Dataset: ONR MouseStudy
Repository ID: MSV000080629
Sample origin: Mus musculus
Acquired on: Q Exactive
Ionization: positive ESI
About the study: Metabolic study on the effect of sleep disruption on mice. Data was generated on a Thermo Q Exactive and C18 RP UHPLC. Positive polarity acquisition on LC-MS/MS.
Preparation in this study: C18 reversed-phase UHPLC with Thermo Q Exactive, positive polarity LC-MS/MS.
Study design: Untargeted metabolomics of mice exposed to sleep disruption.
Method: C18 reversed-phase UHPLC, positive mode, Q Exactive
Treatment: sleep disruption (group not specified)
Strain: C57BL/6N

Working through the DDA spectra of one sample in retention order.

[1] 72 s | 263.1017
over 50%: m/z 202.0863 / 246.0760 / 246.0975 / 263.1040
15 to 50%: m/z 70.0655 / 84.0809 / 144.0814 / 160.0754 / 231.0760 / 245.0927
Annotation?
C13H15N2O4+; most likely C13H14N2O4 as [M+H]+. No structure assigned. Confidence 0.92.
Peaks:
- 70.0655 C4H8N+
- 84.0809 C5H10N+
- 144.0814 C10H10N+
- 160.0754 C10H10NO+
- 202.0863 C12H12NO2+ (CH3NO2 lost)
- 231.0760 C12H11N2O3+ (CH4O lost)
- 245.0927 C13H13N2O3+ (H2O lost)
- 246.0760 C13H12NO4+ (NH3 lost)
- 263.1040 C13H15N2O4+ precursor

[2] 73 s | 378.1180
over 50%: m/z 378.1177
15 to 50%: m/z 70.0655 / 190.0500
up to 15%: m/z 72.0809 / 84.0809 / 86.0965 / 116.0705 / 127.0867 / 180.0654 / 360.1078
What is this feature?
The ion is best explained as C18H20NO8+.
Peaks:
- 70.0655 C4H8N+
- 72.0809 C4H10N+
- 84.0809 C5H10N+
- 86.0965 C5H12N+
- 116.0705 C5H10NO2+
- 180.0654 C9H10NO3+
- 190.0500 C10H8NO3+
- 360.1078 C18H18NO7+ (H2O lost)
- 378.1177 C18H20NO8+ precursor

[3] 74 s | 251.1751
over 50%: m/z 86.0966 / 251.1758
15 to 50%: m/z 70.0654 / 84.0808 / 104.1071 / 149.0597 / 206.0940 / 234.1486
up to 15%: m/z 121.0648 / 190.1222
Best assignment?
C14H23N2O2+; most likely C14H22N2O2 as [M+H]+. No structure assigned. Confidence 0.72.
Ranked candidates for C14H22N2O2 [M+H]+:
- NCCCCCNC(=O)CCc1ccccc1O (in silico) 6%
- NCCCCCNC(=O)CCc1ccc(O)cc1 (in silico) 5%
- none of these 89%
Peaks:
- 70.0654 C4H8N+
- 84.0808 C5H10N+
- 86.0966 C5H12N+
- 104.1071 C5H14NO+
- 121.0648 C8H9O+
- 149.0597 C9H9O2+
- 190.1222 C12H16NO+ (C2H7NO lost)
- 234.1486 C14H20NO2+ (NH3 lost)
- 251.1758 C14H23N2O2+ precursor

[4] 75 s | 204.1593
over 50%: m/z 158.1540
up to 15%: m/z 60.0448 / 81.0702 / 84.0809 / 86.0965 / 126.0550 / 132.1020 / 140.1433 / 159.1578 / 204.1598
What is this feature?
C10H22NO3+; most likely C10H21NO3 as [M+H]+. No structure assigned. Likely class: Carboxylic acids and derivatives. Confidence 0.88.
Ranked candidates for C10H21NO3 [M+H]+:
- NC(CCCCCCCCO)C(=O)O (in silico) 16%
- 2-amino-3-hydroxydecanoic acid, CCCCCCCC(O)C(N)C(=O)O 5%
- none of these 79%
Peaks:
- 60.0448 C2H6NO+
- 81.0702 C6H9+
- 84.0809 C5H10N+
- 86.0965 C5H12N+
- 132.1020 C6H14NO2+ (C4H8O lost)
- 140.1433 C9H18N+ (CH2O2 + H2O lost)
- 158.1540 C9H20NO+ (CH2O2 lost)
- 204.1598 C10H22NO3+ precursor

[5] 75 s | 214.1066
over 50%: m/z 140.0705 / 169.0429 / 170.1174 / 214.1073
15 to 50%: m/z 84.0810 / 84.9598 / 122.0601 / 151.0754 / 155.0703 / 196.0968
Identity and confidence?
Ion formula C10H16NO4+; adduct and structure open. Confidence 1.00.
Ranked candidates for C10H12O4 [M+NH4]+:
- Cantharidin, CC12C(=O)OC(=O)C1(C)C1CCC2O1 11%
- none of these 89%
Peaks:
- 84.0810 C5H10N+
- 122.0601 C7H8NO+ (C3H8O3 lost)
- 140.0705 C7H10NO2+ (C3H6O2 lost)
- 151.0754 C9H11O2+ (CH5NO2 lost)
- 155.0703 C8H11O3+ (C2H5NO lost)
- 170.1174 C9H16NO2+ (CO2 lost)
- 196.0968 C10H14NO3+ (H2O lost)
- 214.1073 C10H16NO4+ precursor

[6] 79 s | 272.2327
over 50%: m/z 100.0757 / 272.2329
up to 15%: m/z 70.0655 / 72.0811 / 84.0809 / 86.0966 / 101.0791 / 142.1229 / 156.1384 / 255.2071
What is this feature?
C14H30N3O2+; most likely C14H29N3O2 as [M+H]+. No structure assigned. Confidence 0.89.
Peaks:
- 70.0655 C4H8N+
- 72.0811 C4H10N+
- 84.0809 C5H10N+
- 86.0966 C5H12N+
- 100.0757 C5H10NO+
- 142.1229 C8H16NO+
- 156.1384 C9H18NO+
- 255.2071 C14H27N2O2+ (NH3 lost)
- 272.2329 C14H30N3O2+ precursor

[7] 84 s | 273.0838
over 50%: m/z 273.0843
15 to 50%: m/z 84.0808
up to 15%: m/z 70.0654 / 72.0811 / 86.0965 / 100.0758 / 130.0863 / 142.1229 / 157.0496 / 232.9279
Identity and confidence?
Ion formula C12H14N2NaO4+; adduct and structure open. Another ion of the same compound would help confirm this. Confidence 0.94.
Peaks:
- 70.0654 C4H8N+
- 72.0811 C4H10N+
- 84.0808 C5H10N+
- 100.0758 C5H10NO+
- 130.0863 C6H12NO2+
- 157.0496 C7H9O4+
- 273.0843 C12H14N2NaO4+ precursor

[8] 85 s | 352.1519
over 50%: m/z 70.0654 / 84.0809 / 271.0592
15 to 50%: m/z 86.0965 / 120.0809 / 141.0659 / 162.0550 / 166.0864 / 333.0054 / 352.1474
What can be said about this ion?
C16H22N3O6+; most likely C16H21N3O6 as [M+H]+. No structure assigned. Confidence 0.98.
Peaks:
- 70.0654 C4H8N+
- 84.0809 C5H10N+
- 86.0965 C5H12N+
- 120.0809 C8H10N+
- 141.0659 C6H9N2O2+
- 162.0550 C9H8NO2+
- 166.0864 C9H12NO2+
- 352.1474 C16H22N3O6+ precursor
